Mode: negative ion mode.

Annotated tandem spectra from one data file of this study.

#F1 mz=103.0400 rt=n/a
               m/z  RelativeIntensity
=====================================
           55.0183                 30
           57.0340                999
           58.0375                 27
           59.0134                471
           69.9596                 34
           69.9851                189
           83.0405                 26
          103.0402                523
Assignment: The ion is C4H7O3-.
Fragment ions: 57.0340 C3H5O- (loss of CH2O2); 59.0134 C2H3O2- (loss of C2H4O); 103.0402 C4H7O3- (precursor)

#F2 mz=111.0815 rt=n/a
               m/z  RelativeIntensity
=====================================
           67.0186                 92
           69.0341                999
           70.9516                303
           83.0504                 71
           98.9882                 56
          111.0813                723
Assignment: Ion C7H11O-, likely [M-H]- of C7H12O; structure open.
Fragment ions: 67.0186 C4H3O- (loss of C3H8); 69.0341 C4H5O- (loss of C3H6); 83.0504 C5H7O- (loss of C2H4); 111.0813 C7H11O- (precursor)
Chance of each structure for C7H12O [M-H]-: 2-methylhexa-2,4-dien-3-ol, CC=CC(O)=C(C)C, p=21%; 1,6-Heptadien-4-ol, C=CCC(O)CC=C, p=10%; 4-methylcyclohexen-1-ol, CC1CC=C(O)CC1, p=7%; 1-cyclopropylidenebutan-1-ol, CCCC(O)=C1CC1, p=3%; not listed, p=59%

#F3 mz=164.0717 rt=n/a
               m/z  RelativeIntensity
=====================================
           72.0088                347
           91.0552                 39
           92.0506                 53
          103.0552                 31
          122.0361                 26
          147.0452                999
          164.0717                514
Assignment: C9H11NO2, seen as [M-H]-; assigned to Phenylalanine, NC(Cc1ccccc1)C(=O)O. Likely class: Carboxylic acids and derivatives.
Fragment ions: 72.0088 C2H2NO2- (loss of C7H8); 92.0506 C6H6N- (loss of C3H4O2); 147.0452 C9H7O2- (loss of NH3); 164.0717 C9H10NO2- (precursor)
Chance of each structure for C9H11NO2 [M-H]-: Phenylalanine, NC(Cc1ccccc1)C(=O)O, p=97%; not listed, p=3%

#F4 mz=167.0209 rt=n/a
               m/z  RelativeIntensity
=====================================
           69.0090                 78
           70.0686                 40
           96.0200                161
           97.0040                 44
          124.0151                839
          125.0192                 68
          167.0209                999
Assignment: [M-H]- of Uric acid (C5H4N4O3); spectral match. O=c1[nH]c(=O)c2[nH]c(=O)[nH]c2[nH]1. (Imidazopyrimidines).
Fragment ions: 69.0090 C2HN2O- (loss of C3H2N2O2); 96.0200 C3H2N3O- (loss of C2HNO2); 97.0040 C3HN2O2- (loss of C2H2N2O); 124.0151 C4H2N3O2- (loss of HNCO); 167.0209 C5H3N4O3- (precursor)

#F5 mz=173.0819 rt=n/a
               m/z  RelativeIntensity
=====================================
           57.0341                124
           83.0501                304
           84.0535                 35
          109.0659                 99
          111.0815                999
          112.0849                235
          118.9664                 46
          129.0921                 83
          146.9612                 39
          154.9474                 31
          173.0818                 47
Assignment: Neutral formula C8H14O4 ([M-H]-); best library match Suberic acid, SMILES O=C(O)CCCCCCC(=O)O. Shorthand FA 8:1;O2.
Fragment ions: 57.0341 C3H5O-; 83.0501 C5H7O- (loss of C3H6O3); 109.0659 C7H9O- (loss of CH2O2 + H2O); 111.0815 C7H11O- (loss of CH2O3); 129.0921 C7H13O2- (loss of CO2); 173.0818 C8H13O4- (precursor)

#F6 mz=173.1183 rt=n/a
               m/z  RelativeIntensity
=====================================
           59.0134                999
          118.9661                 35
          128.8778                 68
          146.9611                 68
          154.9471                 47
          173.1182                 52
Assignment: Ion C9H17O3-, likely [M-H]- of C9H18O3; structure open.
Fragment ions: 59.0134 C2H3O2-; 173.1182 C9H17O3- (precursor)

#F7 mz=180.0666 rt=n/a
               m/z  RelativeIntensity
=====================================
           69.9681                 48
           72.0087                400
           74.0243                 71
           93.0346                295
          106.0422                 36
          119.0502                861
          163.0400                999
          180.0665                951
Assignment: C9H11NO3, seen as [M-H]-. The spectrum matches Tyrosine, C(N)(Cc1ccc(O)cc1)C(=O)O (MSI level 2). Belongs to Carboxylic acids and derivatives.
Fragment ions: 72.0087 C2H2NO2-; 74.0243 C2H4NO2- glycinate; 93.0346 C6H5O- from *c1ccc(O)cc1; 119.0502 C8H7O- (loss of CH3NO2); 163.0400 C9H7O3- (loss of NH3); 180.0665 C9H10NO3- (precursor)

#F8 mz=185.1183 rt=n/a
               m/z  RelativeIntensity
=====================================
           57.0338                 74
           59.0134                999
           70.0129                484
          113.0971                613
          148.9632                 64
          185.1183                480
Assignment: The ion is C10H17O3-.
Fragment ions: 57.0338 C3H5O-; 59.0134 C2H3O2-; 113.0971 C7H13O- (loss of C3H4O2); 185.1183 C10H17O3- (precursor)

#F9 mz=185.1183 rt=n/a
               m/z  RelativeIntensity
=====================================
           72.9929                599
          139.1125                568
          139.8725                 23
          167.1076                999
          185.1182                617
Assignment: The ion is C10H17O3-.
Fragment ions: 72.9929 C2HO3-; 139.1125 C9H15O- (loss of CH2O2); 167.1076 C10H15O2- (loss of H2O); 185.1182 C10H17O3- (precursor)

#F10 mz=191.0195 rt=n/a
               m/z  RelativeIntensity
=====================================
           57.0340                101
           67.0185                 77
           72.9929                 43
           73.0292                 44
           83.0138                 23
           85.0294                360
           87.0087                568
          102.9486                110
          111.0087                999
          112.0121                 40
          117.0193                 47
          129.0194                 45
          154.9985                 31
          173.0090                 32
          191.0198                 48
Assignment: [M-H]- of Citric acid (C6H8O7); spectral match. O=C(O)CC(O)(CC(=O)O)C(=O)O Regioisomers cannot be ruled out by MS2. Class: Carboxylic acids and derivatives.
Fragment ions: 57.0340 C3H5O-; 67.0185 C4H3O-; 85.0294 C4H5O2-; 87.0087 C3H3O3-; 111.0087 C5H3O3- (loss of CH4O4); 129.0194 C5H5O4- (loss of CH2O3); 173.0090 C6H5O6- (loss of H2O); 191.0198 C6H7O7- (precursor)

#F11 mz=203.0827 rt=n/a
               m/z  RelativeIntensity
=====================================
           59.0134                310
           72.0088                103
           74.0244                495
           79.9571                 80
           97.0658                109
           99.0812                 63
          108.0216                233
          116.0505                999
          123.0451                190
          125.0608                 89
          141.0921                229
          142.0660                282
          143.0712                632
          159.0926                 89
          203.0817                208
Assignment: C11H12N2O2, seen as [M-H]-; assigned to Tryptophan, NC(Cc1c[nH]c2ccccc12)C(=O)O. Likely class: Indoles and derivatives.
Fragment ions: 59.0134 C2H3O2- acetate or sugar cross-ring ion; 72.0088 C2H2NO2-; 74.0244 C2H4NO2- glycinate; 108.0216 C6H4O2-•; 116.0505 C8H6N- from *c1c[nH]c2ccccc12; 123.0451 C7H7O2- (loss of C4H4N2); 125.0608 C7H9O2- (loss of C4H2N2); 142.0660 C10H8N- (loss of CH3NO2); 159.0926 C10H11N2- (loss of CO2); 203.0817 C11H11N2O2- (precursor)
Chance of each structure for C11H12N2O2 [M-H]-: Tryptophan, NC(Cc1c[nH]c2ccccc12)C(=O)O, p=93%; not listed, p=7%

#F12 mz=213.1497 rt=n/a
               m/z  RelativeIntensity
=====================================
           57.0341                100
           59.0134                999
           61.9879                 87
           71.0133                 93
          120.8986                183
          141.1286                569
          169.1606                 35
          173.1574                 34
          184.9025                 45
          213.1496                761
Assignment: Ion C12H21O3-, likely [M-H]- of C12H22O3; structure open. Likely class: Fatty Acyls.
Fragment ions: 57.0341 C3H5O-; 59.0134 C2H3O2-; 71.0133 C3H3O2-; 141.1286 C9H17O- (loss of C3H4O2); 213.1496 C12H21O3- (precursor)
Chance of each structure for C12H22O3 [M-H]-: 5-oxododecanoic Acid, CCCCCCCC(=O)CCCC(=O)O, p=48%; 4,8-dimethyl-7-oxodecanoic acid, CCC(C)C(=O)CCC(C)CCC(=O)O, p=11%; not listed, p=41%

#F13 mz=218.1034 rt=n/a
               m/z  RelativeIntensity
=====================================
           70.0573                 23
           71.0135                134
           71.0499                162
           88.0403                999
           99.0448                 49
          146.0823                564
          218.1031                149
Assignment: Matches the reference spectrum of pantothenic acid. Formula C9H17NO5, ion [M-H]-, structure CC(C)(CO)C(O)C(=O)NCCC(=O)O.
Fragment ions: 71.0135 C3H3O2-; 71.0499 C4H7O- from *C(C)(C)CO; 88.0403 C3H6NO2-; 99.0448 C5H7O2-; 146.0823 C6H12NO3- from *NC(=O)C(O)C(C)(C)CO; 218.1031 C9H16NO5- (precursor)

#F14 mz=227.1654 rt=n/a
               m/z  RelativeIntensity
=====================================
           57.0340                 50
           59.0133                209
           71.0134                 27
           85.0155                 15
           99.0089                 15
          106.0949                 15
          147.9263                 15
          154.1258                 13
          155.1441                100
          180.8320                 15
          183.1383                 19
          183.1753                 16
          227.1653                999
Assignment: Ion C13H23O3-, likely [M-H]- of C13H24O3; structure open. Likely class: Fatty Acyls.
Fragment ions: 57.0340 C3H5O-; 59.0133 C2H3O2-; 71.0134 C3H3O2-; 99.0089 C4H3O3-; 155.1441 C10H19O- (loss of C3H4O2); 183.1383 C11H19O2- (loss of C2H4O); 183.1753 C12H23O- (loss of CO2); 227.1653 C13H23O3- (precursor)
Chance of each structure for C13H24O3 [M-H]-: 5-oxotridecanoic acid, CCCCCCCCC(=O)CCCC(=O)O, p=35%; not listed, p=65%
